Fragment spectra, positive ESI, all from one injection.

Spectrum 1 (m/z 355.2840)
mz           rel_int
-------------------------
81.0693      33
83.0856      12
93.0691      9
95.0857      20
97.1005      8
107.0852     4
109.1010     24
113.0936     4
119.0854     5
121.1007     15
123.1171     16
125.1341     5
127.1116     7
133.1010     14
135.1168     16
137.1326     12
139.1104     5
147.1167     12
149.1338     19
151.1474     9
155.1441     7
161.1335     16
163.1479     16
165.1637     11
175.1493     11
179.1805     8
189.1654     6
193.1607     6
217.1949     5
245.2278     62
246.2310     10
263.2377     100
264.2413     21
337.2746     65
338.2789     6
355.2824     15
C21H38O4, seen as [M+H]+: MG 18:2. Belongs to monoacylglycerol. Retention time: 518 s.

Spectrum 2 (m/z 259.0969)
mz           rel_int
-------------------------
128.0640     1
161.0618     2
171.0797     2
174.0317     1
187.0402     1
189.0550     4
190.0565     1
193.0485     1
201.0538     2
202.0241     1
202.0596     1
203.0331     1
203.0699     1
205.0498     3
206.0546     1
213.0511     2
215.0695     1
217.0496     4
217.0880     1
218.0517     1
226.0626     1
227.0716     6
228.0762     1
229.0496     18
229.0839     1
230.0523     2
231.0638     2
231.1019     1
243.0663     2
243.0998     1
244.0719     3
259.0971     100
C15H15O4+; most likely C15H14O4 as [M+H]+. No structure assigned. Class: Coumarins and derivatives. Retention time: 478 s.
Chance of each structure for C15H14O4 [M+H]+: Xanthoxyletin, COc1c2c(cc3oc(=O)ccc13)OC(C)(C)C=C2 24%; 5-Methoxyseselin, COc1cc2c(c3oc(=O)ccc13)C=CC(C)(C)O2 7%; none of these 69%

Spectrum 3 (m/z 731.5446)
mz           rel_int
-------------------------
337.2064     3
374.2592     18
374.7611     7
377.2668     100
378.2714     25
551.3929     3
Ion formula C42H76NaO8+; adduct and structure open. Retention time: 525 s.

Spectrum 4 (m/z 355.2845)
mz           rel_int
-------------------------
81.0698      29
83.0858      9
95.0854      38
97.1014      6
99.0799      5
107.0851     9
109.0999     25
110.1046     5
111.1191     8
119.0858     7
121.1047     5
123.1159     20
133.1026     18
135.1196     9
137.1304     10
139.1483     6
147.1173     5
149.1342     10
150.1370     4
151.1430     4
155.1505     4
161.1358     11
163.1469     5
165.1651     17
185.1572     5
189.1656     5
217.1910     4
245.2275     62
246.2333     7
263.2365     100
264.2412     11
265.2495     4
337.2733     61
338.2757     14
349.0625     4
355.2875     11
C21H38O4, seen as [M+H]+: MG 18:2. Compound class: monoacylglycerol. Retention time: 520 s.

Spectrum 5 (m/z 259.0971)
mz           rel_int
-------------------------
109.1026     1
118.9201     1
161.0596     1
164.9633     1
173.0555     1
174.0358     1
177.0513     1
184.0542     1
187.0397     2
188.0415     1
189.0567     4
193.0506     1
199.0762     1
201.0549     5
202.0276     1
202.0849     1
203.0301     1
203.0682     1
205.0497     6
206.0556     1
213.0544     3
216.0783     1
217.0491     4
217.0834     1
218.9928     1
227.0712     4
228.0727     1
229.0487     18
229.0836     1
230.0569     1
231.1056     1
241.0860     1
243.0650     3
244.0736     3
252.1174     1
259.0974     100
Ion formula C15H15O4+; adduct and structure open. Class: Coumarins and derivatives. Retention time: 512 s.

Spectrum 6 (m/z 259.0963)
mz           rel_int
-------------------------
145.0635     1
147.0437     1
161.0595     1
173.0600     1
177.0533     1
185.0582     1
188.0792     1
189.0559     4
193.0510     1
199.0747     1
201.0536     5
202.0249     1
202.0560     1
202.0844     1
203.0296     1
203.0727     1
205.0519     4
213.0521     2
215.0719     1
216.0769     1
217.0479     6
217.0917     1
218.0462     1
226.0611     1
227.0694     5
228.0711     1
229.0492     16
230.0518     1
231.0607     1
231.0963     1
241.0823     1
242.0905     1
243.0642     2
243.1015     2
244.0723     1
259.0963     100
C15H15O4+; most likely C15H14O4 as [M+H]+. No structure assigned. Class: Coumarins and derivatives. Retention time: 480 s.
Chance of each structure for C15H14O4 [M+H]+: Xanthoxyletin, COc1c2c(cc3oc(=O)ccc13)OC(C)(C)C=C2 24%; 5-Methoxyseselin, COc1cc2c(c3oc(=O)ccc13)C=CC(C)(C)O2 7%; none of these 69%

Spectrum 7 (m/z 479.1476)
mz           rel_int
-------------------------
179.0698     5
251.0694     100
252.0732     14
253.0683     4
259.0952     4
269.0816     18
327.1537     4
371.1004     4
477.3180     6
Ion formula C28H24NaO6+; adduct and structure open. Retention time: 504 s.

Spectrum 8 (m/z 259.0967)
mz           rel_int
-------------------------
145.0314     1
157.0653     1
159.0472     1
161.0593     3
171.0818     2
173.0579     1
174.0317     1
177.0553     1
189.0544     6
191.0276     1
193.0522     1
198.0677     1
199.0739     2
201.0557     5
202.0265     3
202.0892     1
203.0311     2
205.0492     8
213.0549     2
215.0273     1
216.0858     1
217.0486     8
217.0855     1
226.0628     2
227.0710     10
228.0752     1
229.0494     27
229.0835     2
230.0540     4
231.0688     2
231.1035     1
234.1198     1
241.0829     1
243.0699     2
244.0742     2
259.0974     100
C15H15O4+; most likely C15H14O4 as [M+H]+. No structure assigned. Class: Coumarins and derivatives. Retention time: 514 s.
Chance of each structure for C15H14O4 [M+H]+: Xanthoxyletin, COc1c2c(cc3oc(=O)ccc13)OC(C)(C)C=C2 24%; 5-Methoxyseselin, COc1cc2c(c3oc(=O)ccc13)C=CC(C)(C)O2 7%; none of these 69%

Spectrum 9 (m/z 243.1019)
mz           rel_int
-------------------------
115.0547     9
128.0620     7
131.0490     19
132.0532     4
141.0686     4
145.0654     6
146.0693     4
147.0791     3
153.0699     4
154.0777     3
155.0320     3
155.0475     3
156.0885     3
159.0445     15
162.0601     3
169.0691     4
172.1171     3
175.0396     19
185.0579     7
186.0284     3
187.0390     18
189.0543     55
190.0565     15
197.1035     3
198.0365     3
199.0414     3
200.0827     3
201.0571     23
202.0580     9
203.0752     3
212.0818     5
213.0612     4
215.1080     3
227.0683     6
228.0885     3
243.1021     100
Ion formula C15H15O3+; adduct and structure open. Class: Coumarins and derivatives. Retention time: 511 s.

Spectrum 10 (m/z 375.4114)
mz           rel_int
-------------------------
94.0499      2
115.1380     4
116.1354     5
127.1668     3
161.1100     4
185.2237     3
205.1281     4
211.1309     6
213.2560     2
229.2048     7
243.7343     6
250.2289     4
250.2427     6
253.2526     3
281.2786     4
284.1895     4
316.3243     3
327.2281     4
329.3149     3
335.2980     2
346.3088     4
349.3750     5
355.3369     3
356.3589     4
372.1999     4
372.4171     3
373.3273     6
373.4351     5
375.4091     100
Unassigned. Retention time: 443 s.

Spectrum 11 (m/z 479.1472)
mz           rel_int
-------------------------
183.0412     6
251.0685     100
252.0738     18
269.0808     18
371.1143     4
Ion formula C28H24NaO6+; adduct and structure open. Retention time: 460 s.

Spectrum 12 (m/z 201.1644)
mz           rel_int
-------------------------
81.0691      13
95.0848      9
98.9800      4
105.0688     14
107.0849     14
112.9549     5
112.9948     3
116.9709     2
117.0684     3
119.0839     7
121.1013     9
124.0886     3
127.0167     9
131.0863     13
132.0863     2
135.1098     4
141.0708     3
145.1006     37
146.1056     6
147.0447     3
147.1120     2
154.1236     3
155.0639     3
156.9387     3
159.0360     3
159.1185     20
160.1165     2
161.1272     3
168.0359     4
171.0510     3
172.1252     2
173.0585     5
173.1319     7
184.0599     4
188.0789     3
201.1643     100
Ion formula C15H21+; adduct and structure open. Retention time: 482 s.

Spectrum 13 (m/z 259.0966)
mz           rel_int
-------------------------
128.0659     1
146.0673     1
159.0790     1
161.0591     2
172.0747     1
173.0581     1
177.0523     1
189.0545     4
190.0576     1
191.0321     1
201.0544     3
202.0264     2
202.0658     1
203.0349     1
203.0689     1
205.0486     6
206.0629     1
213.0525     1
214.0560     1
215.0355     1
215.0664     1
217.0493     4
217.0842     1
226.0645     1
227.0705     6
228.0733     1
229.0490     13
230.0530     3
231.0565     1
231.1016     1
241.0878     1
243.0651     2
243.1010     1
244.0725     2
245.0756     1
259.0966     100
C15H15O4+; most likely C15H14O4 as [M+H]+. No structure assigned. Class: Coumarins and derivatives. Retention time: 447 s.
Chance of each structure for C15H14O4 [M+H]+: Xanthoxyletin, COc1c2c(cc3oc(=O)ccc13)OC(C)(C)C=C2 24%; 5-Methoxyseselin, COc1cc2c(c3oc(=O)ccc13)C=CC(C)(C)O2 7%; none of these 69%

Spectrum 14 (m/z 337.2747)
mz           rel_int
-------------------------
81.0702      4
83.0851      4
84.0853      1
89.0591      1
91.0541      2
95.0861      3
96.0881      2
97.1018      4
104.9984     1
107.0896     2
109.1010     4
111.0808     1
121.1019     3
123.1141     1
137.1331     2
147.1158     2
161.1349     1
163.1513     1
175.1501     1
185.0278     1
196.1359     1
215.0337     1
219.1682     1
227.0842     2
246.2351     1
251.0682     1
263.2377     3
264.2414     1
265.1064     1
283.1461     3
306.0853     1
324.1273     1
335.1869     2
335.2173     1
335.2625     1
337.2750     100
Ion formula C21H37O3+; adduct and structure open. Retention time: 465 s.

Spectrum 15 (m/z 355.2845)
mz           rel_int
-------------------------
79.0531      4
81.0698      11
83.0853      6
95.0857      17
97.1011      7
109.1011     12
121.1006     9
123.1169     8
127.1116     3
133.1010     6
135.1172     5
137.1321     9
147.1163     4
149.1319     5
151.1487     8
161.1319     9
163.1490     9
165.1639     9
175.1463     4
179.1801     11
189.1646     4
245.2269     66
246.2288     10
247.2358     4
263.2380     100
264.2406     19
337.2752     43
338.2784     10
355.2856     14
[M+H]+ of MG 18:2, C21H38O4; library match, given at the level the spectrum supports. Class: monoacylglycerol. Retention time: 526 s.

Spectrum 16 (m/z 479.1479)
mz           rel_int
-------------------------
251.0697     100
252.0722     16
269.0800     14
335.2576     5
Ion formula C28H24NaO6+; adduct and structure open. Class: Coumarins and derivatives. Retention time: 463 s.

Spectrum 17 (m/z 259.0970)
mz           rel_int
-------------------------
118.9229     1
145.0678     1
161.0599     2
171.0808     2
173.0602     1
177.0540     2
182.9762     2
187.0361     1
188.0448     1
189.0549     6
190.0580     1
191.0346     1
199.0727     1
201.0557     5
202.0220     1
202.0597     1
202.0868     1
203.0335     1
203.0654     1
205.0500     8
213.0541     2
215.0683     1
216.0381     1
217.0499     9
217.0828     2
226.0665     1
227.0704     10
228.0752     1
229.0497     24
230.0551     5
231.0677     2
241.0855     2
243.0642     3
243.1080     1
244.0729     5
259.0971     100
Ion formula C15H15O4+; adduct and structure open. Class: Coumarins and derivatives. Retention time: 511 s.

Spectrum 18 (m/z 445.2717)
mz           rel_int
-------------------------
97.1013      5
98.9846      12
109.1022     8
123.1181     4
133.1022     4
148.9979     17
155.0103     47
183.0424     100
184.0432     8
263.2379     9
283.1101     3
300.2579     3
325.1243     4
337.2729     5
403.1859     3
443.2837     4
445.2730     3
No confident match or formula. Retention time: 465 s.

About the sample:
Organism or sample type: Citrus sinensis
Instrument: maXis 4G
Preparation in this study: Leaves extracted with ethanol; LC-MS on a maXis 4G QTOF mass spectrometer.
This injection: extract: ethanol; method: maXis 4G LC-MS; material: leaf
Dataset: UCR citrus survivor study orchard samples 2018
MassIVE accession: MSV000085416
